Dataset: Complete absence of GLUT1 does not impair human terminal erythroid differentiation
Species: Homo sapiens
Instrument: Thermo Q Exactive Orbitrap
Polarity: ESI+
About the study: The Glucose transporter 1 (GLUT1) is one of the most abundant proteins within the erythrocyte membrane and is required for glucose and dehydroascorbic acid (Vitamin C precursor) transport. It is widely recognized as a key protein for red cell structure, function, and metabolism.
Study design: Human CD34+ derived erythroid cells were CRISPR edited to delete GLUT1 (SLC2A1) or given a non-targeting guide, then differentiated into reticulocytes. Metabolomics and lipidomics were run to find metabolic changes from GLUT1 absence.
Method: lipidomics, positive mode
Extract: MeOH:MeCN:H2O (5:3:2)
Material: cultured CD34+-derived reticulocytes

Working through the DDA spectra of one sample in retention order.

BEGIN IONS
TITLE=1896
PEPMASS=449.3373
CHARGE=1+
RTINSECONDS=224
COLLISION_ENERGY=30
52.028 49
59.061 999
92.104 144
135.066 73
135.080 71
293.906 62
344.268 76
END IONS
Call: Unassigned.

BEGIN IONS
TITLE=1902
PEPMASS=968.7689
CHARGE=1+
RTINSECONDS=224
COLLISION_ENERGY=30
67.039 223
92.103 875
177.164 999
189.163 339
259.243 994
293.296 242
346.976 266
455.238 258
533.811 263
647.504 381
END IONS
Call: Level 3: TG 60:12 | C63H98O6 | [M+NH4]+.
Fragment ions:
  m/z 177.164 C13H21+
  m/z 259.243 C19H31+
  m/z 455.238 C34H31O+
  m/z 647.504 C43H67O4+

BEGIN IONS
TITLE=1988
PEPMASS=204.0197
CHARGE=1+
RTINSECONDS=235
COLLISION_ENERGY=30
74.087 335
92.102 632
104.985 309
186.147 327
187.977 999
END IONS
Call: Unknown.

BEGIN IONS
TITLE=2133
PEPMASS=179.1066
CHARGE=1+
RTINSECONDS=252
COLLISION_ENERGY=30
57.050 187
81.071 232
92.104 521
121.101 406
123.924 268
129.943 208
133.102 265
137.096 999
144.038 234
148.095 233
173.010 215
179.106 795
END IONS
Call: Ion formula C11H15O2+; adduct and structure open. Estimated probability 0.96.
Fragment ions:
  m/z 81.071 C6H9+ (C5H6O2 lost)
  m/z 121.101 C9H13+ (C2H2O2 lost)
  m/z 133.102 C10H13+ (CH2O2 lost)
  m/z 137.096 C9H13O+ (C2H2O lost)
  m/z 179.106 C11H15O2+ precursor

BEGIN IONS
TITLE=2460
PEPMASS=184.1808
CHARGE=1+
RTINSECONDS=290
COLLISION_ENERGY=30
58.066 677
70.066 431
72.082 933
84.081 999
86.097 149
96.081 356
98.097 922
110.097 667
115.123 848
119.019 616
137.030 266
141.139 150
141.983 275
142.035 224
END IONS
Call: Ion formula C10H22N3+; adduct and structure open. Estimated probability 1.00.
Fragment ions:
  m/z 58.066 C3H8N+
  m/z 70.066 C4H8N+
  m/z 72.082 C4H10N+
  m/z 84.081 C5H10N+
  m/z 86.097 C5H12N+ (C5H10N2 lost)
  m/z 96.081 C6H10N+ (C4H12N2 lost)
  m/z 98.097 C6H12N+ (C4H10N2 lost)
  m/z 110.097 C7H12N+ (C3H10N2 lost)
  m/z 115.123 C6H15N2+ (C4H7N lost)
  m/z 141.139 C8H17N2+ (C2H5N lost)

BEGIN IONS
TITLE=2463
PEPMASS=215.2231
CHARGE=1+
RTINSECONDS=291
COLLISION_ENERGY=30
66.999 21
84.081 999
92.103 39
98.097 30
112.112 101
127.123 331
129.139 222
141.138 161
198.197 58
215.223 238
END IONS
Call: Likely formula C11H26N4 ([M+H]+, ion C11H27N4+). Estimated probability 0.97.
Fragment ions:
  m/z 84.081 C5H10N+
  m/z 112.112 C7H14N+
  m/z 127.123 C7H15N2+ (C4H12N2 lost)
  m/z 129.139 C7H17N2+ (C4H10N2 lost)
  m/z 141.138 C8H17N2+ (C3H10N2 lost)
  m/z 198.197 C11H24N3+ (NH3 lost)
  m/z 215.223 C11H27N4+ precursor
Ranked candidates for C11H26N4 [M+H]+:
  C=NCCCNCCCCNCCCN (23%)
  1,4,8,12-tetrazacyclopentadecane, C1CNCCCNCCNCCCNC1 (6%)
  1,4,7,11-tetrazacyclopentadecane, C1CCNCCNCCNCCCNC1 (4%)
  something else (67%)

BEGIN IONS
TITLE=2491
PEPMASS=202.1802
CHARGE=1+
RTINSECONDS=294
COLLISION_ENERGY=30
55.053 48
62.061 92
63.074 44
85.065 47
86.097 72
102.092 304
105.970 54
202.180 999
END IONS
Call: Ion formula C11H24NO2+; adduct and structure open. Estimated probability 0.99.
Fragment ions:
  m/z 62.061 C2H8NO+
  m/z 85.065 C5H9O+
  m/z 86.097 C5H12N+
  m/z 102.092 C5H12NO+
  m/z 202.180 C11H24NO2+ precursor

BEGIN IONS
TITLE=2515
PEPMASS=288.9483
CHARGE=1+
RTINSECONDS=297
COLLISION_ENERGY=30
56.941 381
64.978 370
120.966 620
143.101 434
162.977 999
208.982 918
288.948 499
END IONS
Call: Likely formula C3H8O10P2 ([M+Na]+, ion C3H8NaO10P2+). Estimated probability 0.97.
Fragment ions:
  m/z 162.977 C2H5NaO5P+
  m/z 208.982 C3H7NaO7P+ (HPO3 lost)
  m/z 288.948 C3H8NaO10P2+ precursor
Ranked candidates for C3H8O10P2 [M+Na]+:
  2,3-Bisphosphoglyceric acid, O=C(O)C(COP(=O)(O)O)OP(=O)(O)O (26%)
  1,3-Bisphosphoglyceric acid, O=C(OP(=O)(O)O)C(O)COP(=O)(O)O (22%)
  O=C(O)C(O)COP(=O)(O)OP(=O)(O)O (12%)
  phosphono 3-hydroxy-2-phosphonooxypropanoate, O=C(OP(=O)(O)O)C(CO)OP(=O)(O)O (4%)
  something else (36%)

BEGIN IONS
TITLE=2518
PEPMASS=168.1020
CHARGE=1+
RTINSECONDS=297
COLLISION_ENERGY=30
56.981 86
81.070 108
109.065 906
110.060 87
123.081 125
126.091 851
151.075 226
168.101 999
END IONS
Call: Likely formula C9H13NO2 ([M+H]+, ion C9H14NO2+). Estimated probability 0.75.
Fragment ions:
  m/z 81.070 C6H9+ (C3H5NO2 lost)
  m/z 109.065 C7H9O+ (C2H5NO lost)
  m/z 110.060 C6H8NO+ (C3H6O lost)
  m/z 123.081 C8H11O+ (CH3NO lost)
  m/z 126.091 C7H12NO+ (C2H2O lost)
  m/z 151.075 C9H11O2+ (NH3 lost)
  m/z 168.101 C9H14NO2+ precursor
Ranked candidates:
  Azaspirodecanedione, O=C1CC2(CCCC2)CC(=O)N1 as [M+H]+ (34%)
  p-Tolyl acetate, CC(=O)Oc1ccc(C)cc1 as [M+NH4]+ (12%)
  o-Tolyl acetate, CC(=O)Oc1ccccc1C as [M+NH4]+ (4%)
  something else (50%)
